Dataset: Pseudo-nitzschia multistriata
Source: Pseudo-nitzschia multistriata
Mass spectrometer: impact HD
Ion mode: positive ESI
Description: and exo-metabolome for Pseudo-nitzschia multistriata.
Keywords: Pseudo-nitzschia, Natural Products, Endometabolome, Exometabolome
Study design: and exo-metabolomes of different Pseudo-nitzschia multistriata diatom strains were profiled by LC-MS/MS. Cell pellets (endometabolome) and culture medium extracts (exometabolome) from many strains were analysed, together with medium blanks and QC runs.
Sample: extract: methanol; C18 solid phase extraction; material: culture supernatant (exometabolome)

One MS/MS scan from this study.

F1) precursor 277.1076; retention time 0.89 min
277.1080 = 345 (precursor) / 275.0857 = 84 / 259.0959 = 999 (C15H15O4+ (loss of H2O)) / 257.0797 = 78 / 251.0753 = 62 / 202.1032 = 58 / 163.0645 = 71 / 161.0635 = 70 / 148.9926 = 60 / 148.0620 = 85 / 147.0576 = 458 / 123.0444 = 117 (C7H7O2+ (loss of C8H10O3)) / 112.9769 = 69 / 110.0322 = 67
Assignment: The ion is C15H17O5+. (p = 0.97)
